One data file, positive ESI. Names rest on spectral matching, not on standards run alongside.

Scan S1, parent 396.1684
396.1668 = 2.73 precursor
379.1413 = 2.25
220.1365 = 24.87 C10H22NO2S+ (loss of C6H8O6)
204.1134 = 5.27
203.1099 = 100.00 C10H19O2S+ (loss of C6H11NO6)
143.1066 = 14.03 C8H15O2+
141.0180 = 3.13
131.0340 = 2.02
125.0960 = 37.48 C8H13O+
115.0575 = 4.75 C6H11S+
113.0232 = 3.07
107.0855 = 3.23
100.0755 = 2.43
97.1011 = 21.66 C7H13+
85.0284 = 6.88 C4H5O2+
83.0856 = 5.32 C6H11+
61.0110 = 6.05 C2H5S+
55.0547 = 2.93
Annotation: Best ion formula, uncertain: C16H30NO8S+. (p = 0.78). Retention time: 3.0 min.

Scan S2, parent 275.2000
275.2039 = 14.48
221.1531 = 2.36
216.1312 = 4.54
215.1279 = 17.30
205.1223 = 4.02 C13H17O2+ (loss of C5H10)
193.1224 = 2.29
177.0909 = 3.53
175.1120 = 3.34
161.1325 = 3.97
159.1165 = 2.51
135.1166 = 3.22
133.1010 = 5.30 C10H13+ (loss of C8H14O2)
122.0267 = 2.42
119.0856 = 3.31
113.0960 = 7.75 C7H13O+ (loss of C11H14O)
109.1011 = 4.94 C8H13+ (loss of C10H14O2)
107.0855 = 2.94
105.0698 = 2.73
95.0854 = 6.62 C7H11+ (loss of C11H16O2)
93.0697 = 4.25 C7H9+ (loss of C11H18O2)
86.0317 = 8.33
85.1012 = 4.54 C6H13+ (loss of C12H14O2)
85.0284 = 100.00 C4H5O2+ (loss of C14H22)
81.0700 = 4.72 C6H9+ (loss of C12H18O2)
71.0857 = 4.32 C5H11+
69.0701 = 3.63
67.0544 = 2.83
60.0812 = 9.65
Annotation: Composition C18H27O2+; not identified further. (p = 0.93). Retention time: 3.0 min.

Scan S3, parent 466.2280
291.1558 = 8.48
255.1589 = 77.34 C14H23O4+
254.1467 = 14.51
253.1431 = 10.11 C14H21O4+
237.1486 = 55.66 C14H21O3+
236.1364 = 15.43
235.1321 = 12.45 C14H19O3+
219.1381 = 100.00 C14H19O2+
211.1330 = 12.99 C12H19O3+
209.1539 = 23.03 C13H21O2+
201.1272 = 31.01 C14H17O+
193.1223 = 21.69 C12H17O2+
191.1432 = 19.96 C13H19O+
183.1169 = 9.31 C14H15+
175.1113 = 12.04 C12H15O+
173.1326 = 35.11 C13H17+
159.1169 = 8.83 C12H15+
147.1167 = 10.86 C11H15+
135.1170 = 9.29 C10H15+
135.0802 = 13.37 C9H11O+
133.1012 = 16.19 C10H13+
121.0647 = 8.91 C8H9O+
119.0854 = 9.69 C9H11+
107.0855 = 10.93 C8H11+
99.0805 = 10.47 C6H11O+
95.0855 = 14.75 C7H11+
93.0698 = 9.18 C7H9+
81.0701 = 12.62 C6H9+
Annotation: Likely formula C20H32O11 ([M+NH4]+, ion C20H36NO11+). (p = 0.99). Retention time: 3.0 min.

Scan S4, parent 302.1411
302.1431 = 9.98 precursor
285.1145 = 37.23 C14H21O4S+ (loss of NH3)
225.1121 = 36.16 C12H17O4+ (loss of C2H7NS)
207.1014 = 59.13 C12H15O3+ (loss of C2H9NOS)
189.0908 = 82.67 C12H13O2+ (loss of C2H11NO2S)
179.1064 = 19.80 C11H15O2+ (loss of C3H9NO2S)
171.0802 = 18.18 C12H11O+ (loss of C2H13NO3S)
165.0910 = 7.83 C10H13O2+ (loss of C4H11NO2S)
161.0960 = 100.00 C11H13O+ (loss of C3H11NO3S)
147.0803 = 51.42 C10H11O+ (loss of C4H13NO3S)
145.0647 = 8.65 C10H9O+ (loss of C4H15NO3S)
143.0855 = 27.29 C11H11+ (loss of C3H13NO4S)
133.1010 = 23.21 C10H13+ (loss of C4H11NO4S)
129.0697 = 13.79 C10H9+ (loss of C4H15NO4S)
123.0440 = 6.44 C7H7O2+ (loss of C7H17NO2S)
121.0282 = 9.12 C7H5O2+ (loss of C7H19NO2S)
119.0854 = 45.24 C9H11+ (loss of C5H13NO4S)
117.0697 = 13.99 C9H9+ (loss of C5H15NO4S)
107.0490 = 20.89 C7H7O+ (loss of C7H17NO3S)
105.0698 = 16.94 C8H9+ (loss of C6H15NO4S)
99.0804 = 14.97 C6H11O+
95.0491 = 7.61 C6H7O+
91.0541 = 15.28 C7H7+
85.0284 = 37.01 C4H5O2+
81.0699 = 11.17 C6H9+
79.0543 = 8.54 C6H7+
71.0858 = 8.36 C5H11+
60.0812 = 9.99
Annotation: Composition C14H24NO4S+; not identified further. (p = 0.92). Retention time: 3.1 min.

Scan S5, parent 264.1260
264.1261 = 6.65 precursor
247.0995 = 34.77 C11H19O4S+ (loss of NH3)
245.1539 = 5.08
201.1271 = 4.42
163.0027 = 7.47
151.0751 = 5.39 C9H11O2+ (loss of C2H11NO2S)
143.1066 = 27.20 C8H15O2+ (loss of C3H7NO2S)
135.0805 = 4.28 C9H11O+ (loss of C2H11NO3S)
130.0648 = 6.99 C9H8N+ (loss of C2H14O4S)
130.0499 = 19.57 C5H8NO3+ (loss of C6H14OS)
129.0547 = 6.63 C6H9O3+ (loss of C5H13NOS)
125.0960 = 100.00 C8H13O+ (loss of C3H9NO3S)
119.0854 = 5.00 C9H11+ (loss of C2H11NO4S)
115.0576 = 22.94 C6H11S+ (loss of C5H11NO4)
111.0440 = 7.75 C6H7O2+ (loss of C5H15NO2S)
107.0855 = 12.60 C8H11+ (loss of C3H11NO4S)
97.1012 = 66.99 C7H13+ (loss of C4H9NO4S)
88.0393 = 18.60 C3H6NO2+ (loss of C8H16O2S)
84.0444 = 4.27 C4H6NO+ (loss of C7H16O3S)
83.0856 = 21.91 C6H11+ (loss of C5H11NO4S)
83.0493 = 9.93 C5H7O+ (loss of C6H15NO3S)
81.0700 = 9.63 C6H9+ (loss of C5H13NO4S)
79.0543 = 6.65 C6H7+ (loss of C5H15NO4S)
69.0702 = 4.75 C5H9+ (loss of C6H13NO4S)
69.0337 = 6.21 C4H5O+ (loss of C7H17NO3S)
67.0545 = 8.05 C5H7+ (loss of C6H15NO4S)
55.0547 = 18.79 C4H7+
55.0183 = 6.03 C3H3O+
Annotation: Likely formula C11H21NO4S ([M+H]+, ion C11H22NO4S+). Likely class: Carboxylic acids and derivatives. (p = 0.96). Retention time: 3.0 min.
Candidates for C11H21NO4S [M+H]+, with the chance of each: CCCCCC(CC(=O)O)SCC(N)C(=O)O (in silico): 15%; none of these: 85%

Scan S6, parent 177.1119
159.1168 = 6.52
159.0802 = 2.44
149.1323 = 3.09
149.0959 = 4.38
135.1169 = 4.16
135.0806 = 3.63
135.0074 = 3.02
133.1011 = 8.37
131.0854 = 12.08
130.0651 = 8.82
121.1010 = 2.92
121.0495 = 3.28
119.0854 = 2.61
117.0697 = 9.10
114.0912 = 3.59
107.0855 = 5.44
105.0699 = 3.30
104.0419 = 2.49
103.0389 = 100.00 C4H7O3+ (loss of C4H10O)
95.0854 = 2.17
93.0698 = 7.89 C7H9+ (loss of CH8O4)
91.0542 = 5.05 C7H7+ (loss of CH10O4)
81.0700 = 3.32
79.0544 = 3.12
75.0442 = 10.67 C3H7O2+ (loss of C5H10O2)
59.0496 = 4.36 C3H7O+ (loss of C5H10O3)
57.0703 = 10.19 C4H9+ (loss of C4H8O4)
55.0546 = 2.96
Annotation: Likely formula C8H16O4 ([M+H]+, ion C8H17O4+). (p = 0.95). Retention time: 3.0 min.
Candidates for C8H16O4 [M+H]+, with the chance of each: (2-butoxyethoxy)acetic acid, CCCCOCCOCC(=O)O: 18%; 2-butoxyethyl 2-hydroxyacetate, CCCCOCCOC(=O)CO: 3%; none of these: 79%

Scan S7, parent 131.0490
131.0490 = 40.36 precursor
116.9970 = 4.36
107.0288 = 2.27
104.0574 = 4.42
103.0541 = 100.00 C8H7+ (loss of CO)
98.9865 = 2.81
98.0236 = 20.24
95.0491 = 3.32
89.0183 = 5.91
87.0040 = 2.04
86.0964 = 4.59
86.0181 = 4.37
84.0808 = 4.94
84.0444 = 12.08
77.0129 = 12.62
68.0077 = 3.81
67.0545 = 2.05
61.0400 = 10.84
56.9652 = 4.67
Annotation: Composition C9H7O+; not identified further. (p = 0.94). Retention time: 3.0 min.
Candidates, with the chance of each: Indenone, O=C1C=Cc2ccccc21 as [M+H]+: 5%; Cinnamic acid, O=C(O)C=Cc1ccccc1 as [M+H-H2O]+: 5%; none of these: 90%

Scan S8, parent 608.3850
447.3461 = 3.09
177.1120 = 15.66 C8H17O4+
175.0962 = 2.32
133.0858 = 60.84 C6H13O3+
131.0701 = 3.98
107.0703 = 2.56
90.0629 = 2.30
89.0597 = 100.00 C4H9O2+
87.0440 = 12.98 C4H7O2+
Annotation: Level 3: C26H54O14 | [M+NH4]+ | HO-PEG13-OH or isomer | OCCOCCOCCOCCOCCOCCOCCOCCOCCOCCOCCOCCOCCO. Retention time: 3.1 min.

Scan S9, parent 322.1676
322.1676 = 18.86 precursor
305.1405 = 21.63 C14H25O5S+ (loss of NH3)
304.1566 = 7.80 C14H26NO4S+ (loss of H2O)
259.1348 = 5.74 C13H23O3S+ (loss of CH5NO2)
215.1101 = 25.78 C11H19O2S+ (loss of C3H9NO3)
201.1487 = 8.29 C11H21O3+ (loss of C3H7NO2S)
197.0993 = 5.93 C11H17OS+ (loss of C3H11NO4)
183.1378 = 82.76 C11H19O2+ (loss of C3H9NO3S)
165.1274 = 79.83 C11H17O+ (loss of C3H11NO4S)
147.1167 = 100.00 C11H15+ (loss of C3H13NO5S)
123.1168 = 20.95 C9H15+ (loss of C5H13NO5S)
122.0269 = 12.21 C3H8NO2S+
121.1011 = 19.81 C9H13+
119.0855 = 18.31 C9H11+
107.0854 = 11.83 C8H11+
105.0698 = 23.39 C8H9+
99.0803 = 15.01 C6H11O+
97.0647 = 8.68 C6H9O+
95.0854 = 9.40 C7H11+
93.0697 = 6.24 C7H9+
91.0542 = 11.09 C7H7+
88.0393 = 10.41 C3H6NO2+
87.0263 = 13.98 C4H7S+
85.0648 = 45.14 C5H9O+
81.0700 = 40.26 C6H9+
71.0494 = 33.50 C4H7O+
69.0702 = 6.18 C5H9+
67.0545 = 11.60 C5H7+
Annotation: Likely formula C14H27NO5S ([M+H]+, ion C14H28NO5S+). Likely class: Carboxylic acids and derivatives. (p = 0.99). Retention time: 2.9 min.

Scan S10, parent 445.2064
269.1741 = 31.45 C15H25O4+ (loss of C6H8O6)
269.1360 = 6.84
252.1670 = 7.49
251.1639 = 100.00 C15H23O3+ (loss of C6H10O7)
233.1534 = 36.50 C15H21O2+
215.1431 = 7.94 C15H19O+
209.1535 = 27.51 C13H21O2+
205.1587 = 6.52 C14H21O+
197.1324 = 3.74
195.1018 = 2.80
191.1427 = 6.43 C13H19O+
191.1070 = 3.82
187.1480 = 5.71 C14H19+
181.0858 = 6.31 C10H13O3+
177.0908 = 6.80 C11H13O2+
173.1322 = 7.66 C13H17+
163.0751 = 3.24
149.1326 = 3.64
149.0960 = 5.24 C10H13O+
145.1011 = 3.75
135.0803 = 3.01
119.0854 = 2.79
113.0232 = 2.93
107.0854 = 3.63
105.0697 = 3.25
95.0855 = 4.27 C7H11+
85.0284 = 7.04 C4H5O2+
81.0700 = 3.48
Annotation: Likely formula C21H32O10 ([M+H]+, ion C21H33O10+). (p = 0.93). Retention time: 3.0 min.

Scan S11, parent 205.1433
188.0703 = 5.42
169.1223 = 23.22 C10H17O2+ (loss of 2 H2O)
163.0026 = 22.67
151.1117 = 13.82 C10H15O+ (loss of 3 H2O)
145.1012 = 4.54
144.9919 = 7.08
142.1308 = 4.65
141.1273 = 100.00 C9H17O+ (loss of CH2O2 + H2O)
135.0076 = 7.95
133.1011 = 39.62 C10H13+ (loss of H8O4)
123.1167 = 8.61 C9H15+ (loss of CH6O4)
116.9971 = 6.68
109.1012 = 44.38 C8H13+ (loss of C2H8O4)
107.0855 = 15.93 C8H11+ (loss of C2H10O4)
105.0699 = 11.18 C8H9+ (loss of C2H12O4)
102.9702 = 4.56
99.0804 = 8.82 C6H11O+ (loss of C4H10O3)
95.0855 = 6.77 C7H11+ (loss of C3H10O4)
93.0699 = 5.88 C7H9+ (loss of C3H12O4)
91.0542 = 9.11 C7H7+ (loss of C3H14O4)
85.0285 = 8.92 C4H5O2+ (loss of C6H16O2)
84.9597 = 16.47
83.0492 = 4.73 C5H7O+ (loss of C5H14O3)
81.0700 = 23.58 C6H9+ (loss of C4H12O4)
71.0858 = 7.86 C5H11+ (loss of C5H10O4)
71.0494 = 11.44 C4H7O+ (loss of C6H14O3)
69.0702 = 9.81 C5H9+ (loss of C5H12O4)
67.0546 = 13.22 C5H7+ (loss of C5H14O4)
Annotation: Likely formula C10H20O4 ([M+H]+, ion C10H21O4+). (p = 0.97). Retention time: 2.9 min.

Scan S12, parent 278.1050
243.1389 = 5.31
236.0948 = 6.87 C9H18NO4S+ (loss of C2H2O)
232.1000 = 26.88 C10H18NO3S+ (loss of CH2O2)
219.0687 = 15.62 C9H15O4S+ (loss of C2H5NO)
218.0846 = 7.85 C9H16NO3S+ (loss of C2H4O2)
214.0895 = 16.91 C10H16NO2S+ (loss of CH2O2 + H2O)
205.1339 = 4.35
196.0789 = 18.32 C10H14NOS+ (loss of CH6O4)
190.0894 = 16.60 C8H16NO2S+ (loss of C3H4O3)
176.0706 = 12.25 C10H10NO2+ (loss of CH10O3S)
172.0789 = 63.62 C8H14NOS+ (loss of C3H6O4)
146.0269 = 70.85 C5H8NO2S+ (loss of C6H12O3)
130.0498 = 17.31 C5H8NO3+ (loss of C6H12O2S)
129.0370 = 3.67
127.0575 = 3.61
118.0320 = 100.00 C4H8NOS+ (loss of C7H12O4)
115.0753 = 14.49 C6H11O2+ (loss of C5H9NO3S)
102.0549 = 6.53 C4H8NO2+ (loss of C7H12O3S)
97.0647 = 83.25 C6H9O+ (loss of C5H11NO4S)
93.0700 = 4.47 C7H9+ (loss of C4H11NO5S)
88.0393 = 6.43 C3H6NO2+ (loss of C8H14O3S)
87.0264 = 6.29 C4H7S+ (loss of C7H13NO5)
84.0445 = 15.45 C4H6NO+ (loss of C7H14O4S)
81.0700 = 5.32 C6H9+ (loss of C5H11NO5S)
76.0217 = 73.19 C2H6NS+
69.0701 = 23.46 C5H9+
61.0400 = 12.83
55.0183 = 25.00 C3H3O+
Annotation: Likely formula C11H19NO5S ([M+H]+, ion C11H20NO5S+). Likely class: Carboxylic acids and derivatives. (p = 1.00). Retention time: 2.9 min.
Candidates for C11H19NO5S [M+H]+, with the chance of each: 6-(2-acetamido-2-carboxyethyl)sulfanylhexanoic acid, CC(=O)NC(CSCCCCCC(=O)O)C(=O)O: 12%; CCCC(CC(=O)O)SCC(NC(C)=O)C(=O)O (in silico): 12%; none of these: 76%

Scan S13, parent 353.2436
207.1014 = 14.88 C12H15O3+ (loss of C7H18N2O)
189.0905 = 37.08 C12H13O2+ (loss of C7H20N2O2)
188.0703 = 17.86 C11H10NO2+ (loss of C8H23NO2)
176.0705 = 17.07 C10H10NO2+ (loss of C9H23NO2)
169.1335 = 22.81 C9H17N2O+ (loss of C10H16O3)
161.0958 = 21.68 C11H13O+ (loss of C8H20N2O3)
153.1275 = 14.61 C10H17O+
151.0753 = 13.66 C9H11O2+
147.1166 = 13.60 C11H15+
147.0803 = 24.58 C10H11O+
145.1012 = 13.00 C11H13+
143.1066 = 12.40 C8H15O2+
133.1011 = 21.63 C10H13+
131.0853 = 15.38 C10H11+
130.0645 = 17.87 C9H8N+
130.0500 = 30.44 C5H8NO3+
127.1230 = 63.57 C7H15N2+
125.0963 = 12.12 C8H13O+
120.0807 = 40.01 C8H10N+
119.0856 = 13.78 C9H11+
114.0660 = 17.99
105.0698 = 19.04 C8H9+
100.0757 = 15.21 C5H10NO+
93.0697 = 11.54 C7H9+
85.0284 = 100.00 C4H5O2+
84.0808 = 99.22 C5H10N+
81.0701 = 13.95 C6H9+
60.0812 = 18.85 C3H10N+
Annotation: Formula only (level 4): C19H32N2O4, [M+H]+. Retention time: 3.0 min.

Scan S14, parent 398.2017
223.0941 = 38.23
222.0818 = 2.27
221.0785 = 6.37
213.1234 = 3.16
205.1433 = 5.26 C10H21O4+ (loss of C6H11NO6)
187.1327 = 14.92 C10H19O3+
170.1256 = 5.33
169.1222 = 100.00 C10H17O2+
151.1117 = 12.40 C10H15O+
141.1273 = 38.33 C9H17O+
141.0181 = 4.31 C6H5O4+
133.1011 = 18.41 C10H13+
123.1167 = 2.45
109.1011 = 9.64 C8H13+
107.0855 = 4.35 C8H11+
91.0541 = 2.01
81.0700 = 2.36
61.0400 = 4.43
Annotation: Likely formula C16H28O10 ([M+NH4]+, ion C16H32NO10+). (p = 0.98). Retention time: 2.9 min.

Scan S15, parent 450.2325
275.1250 = 6.59
257.1739 = 12.78 C14H25O4+ (loss of C6H11NO6)
239.1641 = 22.20 C14H23O3+
237.1483 = 5.26 C14H21O3+
222.1569 = 8.65
221.1537 = 100.00 C14H21O2+
220.1412 = 6.70
219.1380 = 8.81 C14H19O2+
215.1276 = 7.36 C11H19O4+
203.1431 = 41.38 C14H19O+
195.1382 = 5.64 C12H19O2+
185.1326 = 16.91 C14H17+
175.1481 = 20.94 C13H19+
175.1118 = 5.59 C12H15O+
165.0908 = 4.96 C10H13O2+
161.1325 = 24.63 C12H17+
159.1170 = 11.38 C12H15+
145.1010 = 7.73 C11H13+
133.1012 = 7.17 C10H13+
131.0854 = 4.74 C10H11+
119.0856 = 9.23 C9H11+
107.0857 = 6.38 C8H11+
105.0701 = 4.81 C8H9+
95.0854 = 6.89 C7H11+
93.0699 = 7.04 C7H9+
85.0284 = 10.22 C4H5O2+
81.0699 = 8.23 C6H9+
61.0401 = 6.26
Annotation: Likely formula C20H32O10 ([M+NH4]+, ion C20H36NO10+). (p = 0.98). Retention time: 3.0 min.

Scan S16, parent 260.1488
243.1210 = 11.57
225.1122 = 30.81 C12H17O4+ (loss of H2O + NH3)
214.1436 = 40.06 C11H20NO3+ (loss of CH2O2)
207.1378 = 17.41
207.1015 = 31.45 C12H15O3+ (loss of 2 H2O + NH3)
201.1119 = 35.45 C10H17O4+ (loss of C2H5NO)
196.1333 = 18.37 C11H18NO2+ (loss of CH2O2 + H2O)
189.0913 = 12.76 C12H13O2+ (loss of H9NO3)
179.1424 = 13.21
179.1068 = 26.15 C11H15O2+ (loss of CH7NO3)
161.0961 = 23.39 C11H13O+ (loss of CH9NO4)
151.1116 = 11.36 C10H15O+ (loss of C2H7NO4)
147.0783 = 12.28
137.0961 = 23.51 C9H13O+ (loss of C3H9NO4)
133.1011 = 15.62 C10H13+ (loss of C2H9NO5)
132.1016 = 14.98 C6H14NO2+ (loss of C6H8O3)
130.0499 = 27.12 C5H8NO3+ (loss of C7H14O2)
129.0545 = 18.23 C6H9O3+ (loss of C6H13NO2)
119.0855 = 23.29 C9H11+ (loss of C3H11NO5)
111.0439 = 22.74 C6H7O2+ (loss of C6H15NO3)
101.0597 = 26.90 C5H9O2+ (loss of C7H13NO3)
97.0647 = 15.82 C6H9O+ (loss of C6H13NO4)
95.0854 = 20.84 C7H11+ (loss of C5H11NO5)
93.0699 = 13.18 C7H9+ (loss of C5H13NO5)
86.0965 = 100.00 C5H12N+ (loss of C7H10O5)
83.0492 = 11.21 C5H7O+ (loss of C7H15NO4)
81.0700 = 17.26 C6H9+ (loss of C6H13NO5)
61.0400 = 55.42
Annotation: Likely formula C12H21NO5 ([M+H]+, ion C12H22NO5+). Likely class: Carboxylic acids and derivatives. (p = 0.95). Retention time: 3.0 min.
Candidates for C12H21NO5 [M+H]+, with the chance of each: 6-[(1-carboxy-3-methylbutyl)amino]-6-oxohexanoic acid, CC(C)CC(NC(=O)CCCCC(=O)O)C(=O)O (in silico): 5%; CCC(C)C(NC(=O)CCCCC(=O)O)C(=O)O (in silico): 5%; none of these: 90%

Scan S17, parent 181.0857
181.0859 = 9.54 precursor
163.0750 = 3.71
153.0909 = 27.00 C9H13O2+ (loss of CO)
139.0752 = 15.27 C8H11O2+ (loss of C2H2O)
135.0803 = 40.82 C9H11O+ (loss of CH2O2)
135.0554 = 7.93
135.0077 = 2.69
125.0960 = 2.90
124.0392 = 3.77
121.1011 = 8.97
121.0648 = 2.74
119.0855 = 3.37
117.0698 = 8.78 C9H9+ (loss of CH2O2 + H2O)
111.0803 = 12.51 C7H11O+ (loss of C3H2O2)
111.0440 = 3.71
109.1011 = 6.69 C8H13+ (loss of C2O3)
107.0854 = 10.00 C8H11+ (loss of C2H2O3)
107.0490 = 2.69
106.0368 = 15.27
105.0334 = 100.00 C7H5O+ (loss of C3H8O2)
95.0491 = 5.18 C6H7O+ (loss of C4H6O2)
93.0698 = 20.43 C7H9+ (loss of C3H4O3)
91.0542 = 5.69 C7H7+ (loss of C3H6O3)
83.0856 = 4.45 C6H11+ (loss of C4H2O3)
81.0700 = 6.30 C6H9+ (loss of C4H4O3)
79.0543 = 10.17 C6H7+ (loss of C4H6O3)
67.0545 = 11.33 C5H7+ (loss of C5H6O3)
55.0183 = 7.18 C3H3O+ (loss of C7H10O2)
Annotation: Composition C10H13O3+; not identified further. (p = 1.00). Retention time: 3.0 min.

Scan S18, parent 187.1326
169.1223 = 10.03 C10H17O2+ (loss of H2O)
169.0862 = 7.63
151.1115 = 12.87 C10H15O+ (loss of 2 H2O)
151.0753 = 36.47
146.0599 = 6.96
141.1272 = 100.00 C9H17O+ (loss of CH2O2)
141.0910 = 9.35 C8H13O2+ (loss of C2H6O)
133.1011 = 23.52 C10H13+ (loss of 3 H2O)
127.0946 = 4.58
123.1167 = 23.29 C9H15+ (loss of CH2O2 + H2O)
123.0803 = 31.42 C8H11O+ (loss of C2H8O2)
109.1011 = 49.63 C8H13+ (loss of C2H6O3)
107.0855 = 12.76 C8H11+ (loss of C2H8O3)
105.0698 = 9.01 C8H9+ (loss of C2H10O3)
99.0803 = 15.64 C6H11O+ (loss of C4H8O2)
97.0647 = 6.93 C6H9O+ (loss of C4H10O2)
95.0855 = 12.55 C7H11+ (loss of C3H8O3)
93.0699 = 5.26 C7H9+ (loss of C3H10O3)
91.0542 = 5.47 C7H7+ (loss of C3H12O3)
85.0285 = 5.48 C4H5O2+ (loss of C6H14O)
84.9598 = 4.54
83.0856 = 4.89 C6H11+ (loss of C4H8O3)
81.0700 = 27.76 C6H9+ (loss of C4H10O3)
79.0544 = 4.04 C6H7+ (loss of C4H12O3)
71.0857 = 15.80 C5H11+ (loss of C5H8O3)
71.0494 = 17.14 C4H7O+ (loss of C6H12O2)
69.0701 = 8.84 C5H9+ (loss of C5H10O3)
67.0545 = 17.86 C5H7+ (loss of C5H12O3)
Annotation: Likely formula C10H18O3 ([M+H]+, ion C10H19O3+). (p = 0.96). Retention time: 2.9 min.
Candidates for C10H18O3 [M+H]+, with the chance of each: 5-Oxodecanoic acid, CCCCCC(=O)CCCC(=O)O: 11%; none of these: 89%

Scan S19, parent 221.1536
221.1533 = 56.49 precursor
203.1432 = 43.43 C14H19O+ (loss of H2O)
194.0928 = 15.42
185.1322 = 29.54 C14H17+ (loss of 2 H2O)
179.1062 = 15.98 C11H15O2+ (loss of C3H6)
175.1482 = 19.79 C13H19+ (loss of CH2O2)
175.1115 = 23.57 C12H15O+ (loss of C2H6O)
161.1324 = 100.00 C12H17+ (loss of C2H4O2)
161.0961 = 21.36 C11H13O+ (loss of C3H8O)
159.1169 = 19.02 C12H15+ (loss of C2H6O2)
149.9959 = 17.46
149.0961 = 16.04 C10H13O+ (loss of C4H8O)
147.1166 = 14.70 C11H15+ (loss of C3H6O2)
145.1013 = 18.93 C11H13+ (loss of C3H8O2)
133.1011 = 26.25 C10H13+ (loss of C4H8O2)
132.9694 = 18.02
125.0959 = 14.50 C8H13O+ (loss of C6H8O)
121.1011 = 27.03 C9H13+ (loss of C5H8O2)
119.0854 = 37.18 C9H11+ (loss of C5H10O2)
113.0596 = 19.97 C6H9O2+ (loss of C8H12)
107.0855 = 40.06 C8H11+ (loss of C6H10O2)
105.0698 = 56.69 C8H9+ (loss of C6H12O2)
95.0854 = 15.78 C7H11+ (loss of C7H10O2)
93.0698 = 30.22 C7H9+ (loss of C7H12O2)
91.0541 = 16.56 C7H7+ (loss of C7H14O2)
81.0699 = 23.66 C6H9+ (loss of C8H12O2)
79.0543 = 14.21 C6H7+ (loss of C8H14O2)
69.0702 = 16.32 C5H9+ (loss of C9H12O2)
Annotation: Composition C14H21O2+; not identified further. (p = 1.00). Retention time: 3.0 min.

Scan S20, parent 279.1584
279.1573 = 26.03 precursor
261.1508 = 32.40
261.1107 = 29.54
243.1399 = 74.12
225.1279 = 31.91 C16H17O+ (loss of 3 H2O)
225.1080 = 35.64
219.1377 = 50.15 C14H19O2+ (loss of C2H4O2)
215.1455 = 26.05
215.1274 = 29.91 C11H19O4+ (loss of C5H4)
207.1014 = 41.53 C12H15O3+ (loss of C4H8O)
201.1273 = 28.30 C14H17O+ (loss of C2H6O3)
197.1324 = 31.52 C15H17+ (loss of CH6O4)
183.1165 = 39.53 C14H15+ (loss of C2H8O4)
179.1065 = 33.23 C11H15O2+ (loss of C5H8O2)
169.1222 = 22.27 C10H17O2+ (loss of C6H6O2)
165.0910 = 31.54 C10H13O2+ (loss of C6H10O2)
161.0961 = 22.83 C11H13O+ (loss of C5H10O3)
151.1116 = 77.73 C10H15O+ (loss of C6H8O3)
133.1010 = 100.00 C10H13+ (loss of C6H10O4)
131.0853 = 26.68 C10H11+ (loss of C6H12O4)
123.1169 = 21.39 C9H15+ (loss of C7H8O4)
119.0854 = 21.08 C9H11+ (loss of C7H12O4)
109.1011 = 35.79 C8H13+ (loss of C8H10O4)
107.0854 = 35.47 C8H11+ (loss of C8H12O4)
105.0699 = 39.84 C8H9+ (loss of C8H14O4)
93.0698 = 24.77 C7H9+ (loss of C9H14O4)
91.0541 = 28.32 C7H7+ (loss of C9H16O4)
81.0700 = 36.11 C6H9+ (loss of C10H14O4)
Annotation: Composition C16H23O4+; not identified further. (p = 1.00). Retention time: 3.0 min.

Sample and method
Source: Homo sapiens
Mass spectrometer: Q Exactive
Preparation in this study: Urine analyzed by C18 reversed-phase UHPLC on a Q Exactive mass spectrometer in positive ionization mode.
Clinical group: healthy
Method: C18 RP-UHPLC positive mode, Q Exactive
Material: urine
Dataset: SEED Grants - - Urine
